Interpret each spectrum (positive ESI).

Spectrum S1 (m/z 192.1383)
91.055 5 C7H7+
100.076 6 C5H10NO+ loss of C7H8
107.086 4
108.089 5
109.065 5 C7H9O+ loss of C5H9N
119.049 100 C8H7O+ loss of C4H11N
122.105 4
135.117 4
136.120 10
192.138 68 C12H18NO+ (precursor)
Call: The ion is C12H18NO+. (p = 1.00). Eluted at 9.5 min.

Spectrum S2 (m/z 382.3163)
87.045 6 C4H7O2+
89.060 100 C4H9O2+
95.086 5 C7H11+
103.076 3
109.102 7 C8H13+
113.133 4
117.091 3
131.107 10 C7H15O2+
133.086 7 C6H13O3+
147.102 4
154.123 50 C9H16NO+
157.159 4
172.133 30 C9H18NO2+
177.112 7 C8H17O4+
201.185 17 C12H25O2+
245.211 4
365.291 12 C19H41O6+ loss of NH3
382.311 5
Call: The ion is C19H44NO6+. (p = 0.98). Eluted at 9.7 min.

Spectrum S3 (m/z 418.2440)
81.071 3
83.050 5 C5H7O+
101.060 11 C5H9O2+
109.102 3
111.044 27 C6H7O2+
129.055 17 C6H9O3+
137.096 3
147.065 7 C6H11O4+
154.123 3
165.091 3
183.102 9 C10H15O3+
201.112 66 C10H17O4+
217.122 7 C14H17O2+
219.174 3
249.148 5
255.159 7 C14H23O4+
273.170 8 C14H25O5+
277.144 7
401.217 100 C20H33O8+ loss of NH3
Call: The ion is C20H36NO8+. (p = 1.00). Eluted at 9.7 min.

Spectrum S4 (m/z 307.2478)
81.071 26 C6H9+
85.065 43 C5H9O+
89.060 100 C4H9O2+
93.070 24 C7H9+
95.086 29 C7H11+
105.070 28 C8H9+
107.086 38 C8H11+
109.101 35 C8H13+
119.086 28 C9H11+
121.101 34 C9H13+
133.086 43 C6H13O3+
133.101 35 C10H13+
159.117 23 C12H15+
177.127 51
178.131 53
195.123 26 C8H19O5+
229.195 31
247.206 49
253.195 27
271.206 84
289.180 48
289.217 66
Call: C16H35O5+; most likely C16H34O5 as [M+H]+. No structure assigned. (p = 0.98). Eluted at 9.6 min.
Possible structures for C16H34O5 [M+H]+ (probability): CCCCCCCCOCCOCCOCCOCCO, p=23%; none of these, p=77%

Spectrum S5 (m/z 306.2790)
119.086 3
130.159 40 C8H20N+
137.096 4 C9H13O+
145.122 3
177.127 100 C12H17O+
306.279 39 C20H36NO+ (precursor)
Call: C20H36NO+; most likely C20H35NO as [M+H]+. No structure assigned. (p = 0.78). Eluted at 9.5 min.
Possible structures for C20H35NO [M+H]+ (probability): 2-tert-butyl-6-[(dibutylamino)methyl]-4-methylphenol, CCCCN(CCCC)Cc1cc(C)cc(C(C)(C)C)c1O, p=34%; 2-tert-butyl-4-[(dibutylamino)methyl]-6-methylphenol, CCCCN(CCCC)Cc1cc(C)c(O)c(C(C)(C)C)c1, p=4%; none of these, p=62%

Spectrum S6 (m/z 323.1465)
81.070 2 C6H9+
93.070 2 C7H9+
95.086 3 C7H11+
107.086 3 C8H11+
109.102 3 C8H13+
119.086 2 C9H11+
121.101 2 C9H13+
133.101 2 C10H13+
135.117 2 C10H15+
137.096 2 C9H13O+
145.101 2 C11H13+
159.117 2 C12H15+
193.158 2
201.164 2
241.195 2
251.125 15 C12H20NaO4+ loss of C3H4O2
259.206 4
277.217 2
287.201 4
305.211 4
306.242 4
323.147 100 C15H24NaO6+ (precursor)
Call: The ion is C15H24NaO6+. (p = 0.91). Eluted at 9.2 min.

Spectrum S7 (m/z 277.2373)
83.086 4 C6H11+
87.045 9 C4H7O2+
87.081 4 C5H11O+
89.060 100
97.102 4
103.076 6 C5H11O2+
107.086 4 C8H11+
121.065 4
131.107 5 C7H15O2+
135.081 4
150.104 3
163.076 7
175.058 5
189.073 9
203.089 6
217.123 11
Call: C15H33O4+; most likely C15H32O4 as [M+H]+. No structure assigned. (p = 0.97). Eluted at 9.8 min.

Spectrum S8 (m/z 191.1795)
79.055 9 C6H7+
83.086 17 C6H11+
91.055 19 C7H7+
93.070 30 C7H9+ loss of C7H14
95.050 4
95.086 6 C7H11+ loss of C7H12
105.070 16 C8H9+ loss of C6H14
107.086 57 C8H11+ loss of C6H12
109.065 4
109.102 5 C8H13+ loss of C6H10
117.070 3
119.086 35 C9H11+ loss of C5H12
120.094 7
121.101 33 C9H13+ loss of C5H10
133.101 9 C10H13+ loss of C4H10
135.117 100 C10H15+ loss of C4H8
137.096 4
148.125 3
149.133 11 C11H17+ loss of C3H6
191.179 15 C14H23+ (precursor)
Call: The ion is C14H23+. May be an in-source fragment. (p = 1.00). Eluted at 9.6 min.

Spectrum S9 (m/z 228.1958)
81.070 42 C6H9+
83.086 35 C6H11+
93.070 13 C7H9+
95.086 100 C7H11+
97.065 8 C6H9O+
97.102 25 C7H13+
105.070 8 C8H9+
107.086 8 C8H11+
109.101 62 C8H13+
111.081 10 C7H11O+
119.086 19 C9H11+
123.117 8 C9H15+
133.101 23 C10H13+ loss of C3H13NO2
135.117 6 C10H15+ loss of C3H11NO2
137.096 9
147.117 13 C11H15+ loss of C2H11NO2
149.132 7 C11H17+ loss of C2H9NO2
151.148 11 C11H19+ loss of C2H7NO2
175.148 64 C13H19+ loss of 2 H2O + NH3
193.159 24 C13H21O+ loss of H2O + NH3
211.169 7 C13H23O2+ loss of NH3
228.196 10 C13H26NO2+ (precursor)
Call: The ion is C13H26NO2+. (p = 1.00). Eluted at 9.2 min.

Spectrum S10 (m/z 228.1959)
81.071 43 C6H9+
83.086 35 C6H11+
91.055 6 C7H7+
93.070 14 C7H9+
95.086 100 C7H11+
97.065 8 C6H9O+
97.102 26 C7H13+
105.070 6 C8H9+
107.086 8 C8H11+
109.102 59 C8H13+
111.081 11 C7H11O+
119.086 18 C9H11+
123.117 8 C9H15+
133.101 22 C10H13+ loss of C3H13NO2
137.096 8
147.117 12 C11H15+ loss of C2H11NO2
149.133 7 C11H17+ loss of C2H9NO2
151.148 10 C11H19+ loss of C2H7NO2
175.148 65 C13H19+ loss of 2 H2O + NH3
193.159 24 C13H21O+ loss of H2O + NH3
211.169 7 C13H23O2+ loss of NH3
228.196 16 C13H26NO2+ (precursor)
Call: The ion is C13H26NO2+. Likely class: Fatty Acyls. (p = 1.00). Eluted at 9.4 min.

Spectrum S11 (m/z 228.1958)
81.070 43 C6H9+
83.086 34 C6H11+
91.055 6 C7H7+
93.070 13 C7H9+
95.086 100 C7H11+
97.065 8 C6H9O+
97.102 25 C7H13+
105.070 8 C8H9+
107.086 8 C8H11+
109.101 61 C8H13+
111.081 9 C7H11O+
119.086 19 C9H11+
123.117 8 C9H15+
133.101 22 C10H13+ loss of C3H13NO2
137.096 8
147.117 12 C11H15+ loss of C2H11NO2
149.132 7 C11H17+ loss of C2H9NO2
151.148 10 C11H19+ loss of C2H7NO2
175.148 61 C13H19+ loss of 2 H2O + NH3
193.159 23 C13H21O+ loss of H2O + NH3
211.169 7 C13H23O2+ loss of NH3
228.196 9 C13H26NO2+ (precursor)
Call: The ion is C13H26NO2+. (p = 1.00). Eluted at 9.1 min.

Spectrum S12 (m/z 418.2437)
83.050 6 C5H7O+
99.044 3
101.060 23 C5H9O2+
111.044 47 C6H7O2+
129.055 51 C6H9O3+
147.065 29 C6H11O4+
183.102 26 C10H15O3+
201.112 100 C10H17O4+
255.159 6
311.150 4
325.029 10
329.159 11 C16H25O7+ loss of C4H11NO
401.217 29 C20H33O8+ loss of NH3
Call: The ion is C20H36NO8+. (p = 1.00). Eluted at 9.4 min.

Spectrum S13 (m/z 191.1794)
79.055 9 C6H7+
83.086 17 C6H11+
91.055 23 C7H7+
93.070 33 C7H9+ loss of C7H14
95.050 5
95.086 6 C7H11+ loss of C7H12
105.070 17 C8H9+ loss of C6H14
107.086 63 C8H11+ loss of C6H12
109.065 5
109.101 6 C8H13+ loss of C6H10
117.070 4
119.086 39 C9H11+ loss of C5H12
120.094 7
121.101 36 C9H13+ loss of C5H10
133.101 11 C10H13+ loss of C4H10
135.117 100 C10H15+ loss of C4H8
137.096 5
149.133 11 C11H17+ loss of C3H6
191.179 14 C14H23+ (precursor)
Call: The ion is C14H23+. May be an in-source fragment. (p = 1.00). Eluted at 9.4 min.

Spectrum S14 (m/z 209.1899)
79.055 8 C6H7+
81.070 11 C6H9+
83.086 15 C6H11+
85.065 13 C5H9O+
93.070 20 C7H9+
95.086 42 C7H11+
97.065 10 C6H9O+
107.086 32 C8H11+
109.102 27 C8H13+
111.081 12 C7H11O+ loss of C7H14
121.101 25 C9H13+ loss of C5H12O
123.117 8 C9H15+ loss of C5H10O
125.096 30 C8H13O+ loss of C6H12
135.117 42 C10H15+ loss of C4H10O
149.132 11 C11H17+ loss of C3H8O
151.112 7 C10H15O+ loss of C4H10
153.091 12
153.127 45 C10H17O+ loss of C4H8
163.148 7 C12H19+ loss of C2H6O
167.143 10 C11H19O+ loss of C3H6
191.180 9 C14H23+ loss of H2O
209.190 100 C14H25O+ (precursor)
Call: The ion is C14H25O+. (p = 1.00). Eluted at 9.5 min.

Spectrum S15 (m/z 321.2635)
81.071 5 C6H9+
83.086 6 C6H11+
85.065 3
85.102 7 C6H13+
87.045 13 C4H7O2+
87.081 3
89.060 100
95.086 6 C7H11+
103.076 8 C5H11O2+
107.086 4
109.101 6 C8H13+
113.133 10 C8H17+
117.091 9 C6H13O2+
119.086 3
121.102 4
133.086 23
133.101 3
157.159 11 C10H21O+
201.185 4
245.211 6 C14H29O3+ loss of C3H8O2
303.195 5
303.232 4
Call: C17H37O5+; most likely C17H36O5 as [M+H]+. No structure assigned. (p = 0.99). Eluted at 9.7 min.

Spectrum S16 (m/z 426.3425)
87.045 8 C4H7O2+
89.060 100 C4H9O2+
95.086 3
107.086 3
113.133 9 C8H17+
117.091 6 C6H13O2+
131.107 13 C7H15O2+
133.086 17 C6H13O3+
157.159 8 C10H21O+
163.075 5 C10H11O2+
175.133 3
177.113 4 C8H17O4+
182.154 17 C11H20NO+
200.165 7 C11H22NO2+
201.185 20 C12H25O2+
245.211 12
259.227 3
408.309 3
409.315 10
Call: C21H48NO7+; most likely C21H44O7 as [M+NH4]+. No structure assigned. Likely class: Organooxygen compounds. (p = 0.98). Eluted at 9.7 min.

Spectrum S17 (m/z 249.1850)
81.070 6 C6H9+
95.086 10 C7H11+
107.086 13 C8H11+
109.101 6 C8H13+
119.086 6 C9H11+
121.101 9 C9H13+
133.101 15 C10H13+
135.117 5 C10H15+
147.117 16 C11H15+
161.132 10 C12H17+ loss of C4H8O2
163.148 19 C12H19+ loss of C4H6O2
165.127 8 C11H17O+ loss of C5H8O
171.117 9 C13H15+ loss of C3H10O2
173.132 16 C13H17+ loss of C3H8O2
177.164 10 C13H21+ loss of C3H4O2
189.164 13 C14H21+ loss of C2H4O2
203.179 18 C15H23+ loss of CH2O2
207.174 11 C14H23O+ loss of C2H2O
213.164 46 C16H21+ loss of 2 H2O
221.190 9 C15H25O+ loss of CO
231.174 28 C16H23O+ loss of H2O
249.185 100 C16H25O2+ (precursor)
Call: The ion is C16H25O2+. (p = 1.00). Eluted at 9.7 min.

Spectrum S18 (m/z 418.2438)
83.050 6 C5H7O+
101.060 12 C5H9O2+
111.044 31 C6H7O2+
129.055 20 C6H9O3+
147.065 8 C6H11O4+
183.102 9 C10H15O3+
201.112 72 C10H17O4+
255.159 7 C14H23O4+
273.170 9 C14H25O5+
401.217 100 C20H33O8+ loss of NH3
Call: The ion is C20H36NO8+. (p = 1.00). Eluted at 9.6 min.

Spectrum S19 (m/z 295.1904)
83.086 11 C6H11+
85.029 80 C4H5O2+
91.055 10 C7H7+
95.086 7 C7H11+
101.024 36 C4H5O3+
107.086 8 C8H11+
119.086 7 C9H11+
121.101 11 C9H13+
131.086 13 C10H11+
133.101 15 C10H13+
137.060 9 C8H9O2+
139.112 23 C9H15O+
161.096 12 C11H13O+
165.055 13 C9H9O3+
175.112 35 C12H15O+
179.107 8 C11H15O2+
193.122 32 C12H17O2+
203.107 15
221.117 100 C13H17O3+ loss of C4H10O
233.133 10
239.128 21 C13H19O4+ loss of C4H8
295.190 19 C17H27O4+ (precursor)
Call: C17H27O4+; most likely C17H26O4 as [M+H]+. No structure assigned. (p = 0.85). Eluted at 9.4 min.

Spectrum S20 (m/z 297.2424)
81.071 18 C6H9+
83.086 25 C6H11+
91.055 10 C7H7+
93.070 27 C7H9+
95.086 27 C7H11+
97.065 9 C6H9O+
105.070 11 C8H9+
107.086 47 C8H11+
109.102 28 C8H13+
111.081 17 C7H11O+
119.086 16 C9H11+
121.101 36 C9H13+
123.117 10 C9H15+
125.096 10 C8H13O+
135.117 100 C10H15+
137.132 9 C10H17+
141.091 11 C8H13O2+
149.133 15 C11H17+
153.127 12 C10H17O+
191.180 26 C14H23+
209.190 31 C14H25O+ loss of C4H8O2
297.241 22 C18H33O3+ (precursor)
Call: The ion is C18H33O3+. (p = 1.00). Eluted at 9.6 min.

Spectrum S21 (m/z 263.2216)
81.034 4
83.086 4
89.060 100
95.086 3
107.050 4
107.071 5 C4H11O3+
107.086 4
133.086 16
135.080 4
149.060 14
151.097 38 C6H15O4+
157.101 4
161.042 4
175.058 10
175.112 6
177.073 4
185.096 4
189.074 11
203.107 67
245.115 3
245.155 3
Call: C14H31O4+; most likely C14H30O4 as [M+H]+. No structure assigned. (p = 0.95). Eluted at 9.4 min.
Possible structures for C14H30O4 [M+H]+ (probability): 2-[2-(2-octoxyethoxy)ethoxy]ethanol, CCCCCCCCOCCOCCOCCO, p=14%; none of these, p=86%

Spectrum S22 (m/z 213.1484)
81.071 36 C6H9+
83.086 19 C6H11+
91.055 23 C7H7+
93.070 33 C7H9+
95.086 68 C7H11+
99.045 100 C5H7O2+
103.039 21 C4H7O3+
107.086 43 C8H11+
109.102 54 C8H13+
111.081 20 C7H11O+
119.086 30 C9H11+ loss of C3H10O3
121.101 40 C9H13+ loss of C3H8O3
135.117 31 C10H15+ loss of C2H6O3
137.097 15 C9H13O+ loss of C3H8O2
137.132 20 C10H17+ loss of C2H4O3
139.076 40 C8H11O2+ loss of C4H10O
143.086 22 C11H11+ loss of CH10O3
149.133 17 C11H17+ loss of CH2O2 + H2O
157.101 16
177.164 24
195.138 29 C12H19O2+ loss of H2O
213.148 56 C12H21O3+ (precursor)
Call: The ion is C12H21O3+. (p = 1.00). Eluted at 9.1 min.

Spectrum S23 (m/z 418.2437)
83.050 7 C5H7O+
101.060 13 C5H9O2+
111.044 36 C6H7O2+
129.055 24 C6H9O3+
147.065 9 C6H11O4+
183.102 9 C10H15O3+
201.112 79 C10H17O4+
255.159 9 C14H23O4+
273.170 9 C14H25O5+
401.217 100 C20H33O8+ loss of NH3
Call: The ion is C20H36NO8+. Likely class: Carboxylic acids and derivatives. (p = 1.00). Eluted at 9.5 min.

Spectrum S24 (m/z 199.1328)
81.070 7 C6H9+
83.086 5 C6H11+
85.065 3 C5H9O+
91.055 3 C7H7+
93.070 4 C7H9+
95.086 4 C7H11+
99.045 2 C5H7O2+
103.076 4 C5H11O2+ loss of C6H8O
107.086 3 C8H11+ loss of C3H8O3
109.102 35 C8H13+ loss of C3H6O3
111.081 3 C7H11O+ loss of C4H8O2
119.086 4 C9H11+ loss of C2H8O3
121.101 2 C9H13+ loss of C2H6O3
137.096 3 C9H13O+ loss of C2H6O2
139.075 2 C8H11O2+ loss of C3H8O
143.085 3
156.093 2
157.101 5
158.154 2
171.117 3
181.100 2
199.133 100 C11H19O3+ (precursor)
Call: The ion is C11H19O3+. (p = 1.00). Eluted at 9.2 min.

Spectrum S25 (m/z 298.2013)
81.070 5 C6H9+
95.086 9 C7H11+
107.086 6 C8H11+
109.065 4
109.101 5 C8H13+
121.101 5 C9H13+
135.117 7 C10H15+
136.120 7
137.096 4 C9H13O+
154.122 6 C9H16NO+
169.086 26 C9H13O3+
182.118 100 C10H16NO2+
184.133 8 C10H18NO2+
191.083 5
197.081 37 C10H13O4+
205.099 7
207.138 5 C13H19O2+ loss of C3H9NO2
252.196 30 C15H26NO2+ loss of CH2O2
263.202 4
280.191 42 C16H26NO3+ loss of H2O
280.261 5
298.203 43 C16H28NO4+ (precursor)
Call: The ion is C16H28NO4+. (p = 0.99). Eluted at 9.6 min.

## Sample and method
Source given for the study: environmental samples
MS platform: Q Exactive
Preparation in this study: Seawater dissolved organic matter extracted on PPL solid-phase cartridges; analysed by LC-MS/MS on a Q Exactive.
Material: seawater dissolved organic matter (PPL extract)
Setting: coastal survey (SMART)
Extract: PPL solid phase extraction
Project: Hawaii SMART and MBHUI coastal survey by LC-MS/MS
